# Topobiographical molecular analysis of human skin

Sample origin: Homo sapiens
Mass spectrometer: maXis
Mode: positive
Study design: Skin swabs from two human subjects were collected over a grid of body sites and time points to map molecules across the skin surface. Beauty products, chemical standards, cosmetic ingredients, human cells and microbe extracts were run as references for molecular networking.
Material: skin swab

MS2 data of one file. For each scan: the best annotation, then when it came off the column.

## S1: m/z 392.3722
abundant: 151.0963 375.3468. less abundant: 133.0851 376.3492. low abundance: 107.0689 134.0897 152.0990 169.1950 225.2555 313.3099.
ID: Likely formula C22H46O4 ([M+NH4]+, ion C22H50NO4+). It comes off at 484 s.
Assigned peaks: 107.0689 C4H11O3+ | 151.0963 C6H15O4+ | 313.3099 C20H41O2+ (C2H9NO2 lost) | 375.3468 C22H47O4+ (NH3 lost)
Chance of each structure for C22H46O4 [M+NH4]+: 2-[2-(2-hexadecoxyethoxy)ethoxy]ethanol, CCCCCCCCCCCCCCCCOCCOCCOCCO: 29% | 2-[2-[2-(2-hexyldecoxy)ethoxy]ethoxy]ethanol, CCCCCCCCC(CCCCCC)COCCOCCOCCO: 12% | not listed: 59%

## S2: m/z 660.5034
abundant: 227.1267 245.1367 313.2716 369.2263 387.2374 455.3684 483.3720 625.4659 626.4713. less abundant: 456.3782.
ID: Likely formula C36H66O9 ([M+NH4]+, ion C36H70NO9+). It comes off at 501 s.
Assigned peaks: 227.1267 C12H19O4+ | 245.1367 C12H21O5+ | 313.2716 C19H37O3+ | 387.2374 C20H35O7+ | 455.3684 C27H51O5+ | 625.4659 C36H65O8+ (H2O + NH3 lost)

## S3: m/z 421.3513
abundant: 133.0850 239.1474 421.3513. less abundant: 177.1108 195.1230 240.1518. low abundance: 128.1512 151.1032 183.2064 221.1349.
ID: Likely formula C23H48O6 ([M+H]+, ion C23H49O6+). It comes off at 409 s.
Assigned peaks: 195.1230 C8H19O5+ | 221.1349 C10H21O5+ | 239.1474 C10H23O6+ (C13H26 lost) | 421.3513 C23H49O6+ (precursor)
Chance of each structure for C23H48O6 [M+H]+: 2-[2-[2-[2-(2-tridecoxyethoxy)ethoxy]ethoxy]ethoxy]ethanol, CCCCCCCCCCCCCOCCOCCOCCOCCOCCO: 16% | CC(C)CCCCCCCCCCOCCOCCOCCOCCOCCO: 4% | not listed: 80%

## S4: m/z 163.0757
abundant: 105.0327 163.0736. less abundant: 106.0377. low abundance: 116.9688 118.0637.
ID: Composition C10H11O2+; not identified further. May be an in-source fragment. It comes off at 580 s.
Assigned peaks: 105.0327 C7H5O+ (C3H6O lost) | 163.0736 C10H11O2+ (precursor)

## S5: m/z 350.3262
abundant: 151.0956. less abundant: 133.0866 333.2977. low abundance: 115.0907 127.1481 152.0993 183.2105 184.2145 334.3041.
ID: Likely formula C19H40O4 ([M+NH4]+, ion C19H44NO4+). It comes off at 409 s.
Assigned peaks: 151.0956 C6H15O4+ (C13H29N lost) | 333.2977 C19H41O4+ (NH3 lost)
Chance of each structure for C19H40O4 [M+NH4]+: 2-[2-(2-tridecoxyethoxy)ethoxy]ethanol, CCCCCCCCCCCCCOCCOCCOCCO: 10% | 2-[2-[2-(11-methyldodecoxy)ethoxy]ethoxy]ethanol, CC(C)CCCCCCCCCCOCCOCCOCCO: 4% | not listed: 86%

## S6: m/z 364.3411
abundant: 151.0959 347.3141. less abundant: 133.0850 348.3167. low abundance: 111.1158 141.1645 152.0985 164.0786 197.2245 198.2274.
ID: Likely formula C20H42O4 ([M+NH4]+, ion C20H46NO4+). It comes off at 444 s.
Assigned peaks: 151.0959 C6H15O4+ | 197.2245 C14H29+ (C6H17NO4 lost) | 347.3141 C20H43O4+ (NH3 lost)
Chance of each structure for C20H42O4 [M+NH4]+: 2-[2-(2-tetradecoxyethoxy)ethoxy]ethanol, CCCCCCCCCCCCCCOCCOCCOCCO: 47% | not listed: 53%

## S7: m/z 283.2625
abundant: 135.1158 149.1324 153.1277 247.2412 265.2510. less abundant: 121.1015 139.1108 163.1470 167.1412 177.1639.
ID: Composition C18H35O2+; not identified further. It comes off at 466 s.
Assigned peaks: 121.1015 C9H13+ (C9H22O2 lost) | 135.1158 C10H15+ (C8H20O2 lost) | 139.1108 C9H15O+ (C9H20O lost) | 149.1324 C11H17+ (C7H18O2 lost) | 153.1277 C10H17O+ (C8H18O lost) | 167.1412 C11H19O+ (C7H16O lost) | 247.2412 C18H31+ (2 H2O lost) | 265.2510 C18H33O+ (H2O lost)

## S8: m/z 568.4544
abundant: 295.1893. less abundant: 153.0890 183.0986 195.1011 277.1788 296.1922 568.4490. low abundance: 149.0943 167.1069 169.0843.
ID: Likely formula C33H58O6 ([M+NH4]+, ion C33H62NO6+). It comes off at 531 s.
Assigned peaks: 149.0943 C10H13O+ | 153.0890 C9H13O2+ | 167.1069 C10H15O2+ | 169.0843 C9H13O3+ | 183.0986 C10H15O3+ | 195.1011 C11H15O3+ | 277.1788 C17H25O3+ | 295.1893 C17H27O4+ | 568.4490 C33H62NO6+ (precursor)

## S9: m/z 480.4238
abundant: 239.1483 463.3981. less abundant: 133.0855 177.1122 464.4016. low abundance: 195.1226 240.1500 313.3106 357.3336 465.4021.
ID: Likely formula C26H54O6 ([M+NH4]+, ion C26H58NO6+). Class: Organooxygen compounds. It comes off at 481 s.
Assigned peaks: 195.1226 C8H19O5+ | 239.1483 C10H23O6+ | 463.3981 C26H55O6+ (NH3 lost)
Chance of each structure for C26H54O6 [M+NH4]+: 2-[2-[2-[2-(2-hexadecoxyethoxy)ethoxy]ethoxy]ethoxy]ethanol, CCCCCCCCCCCCCCCCOCCOCCOCCOCCOCCO: 46% | not listed: 54%
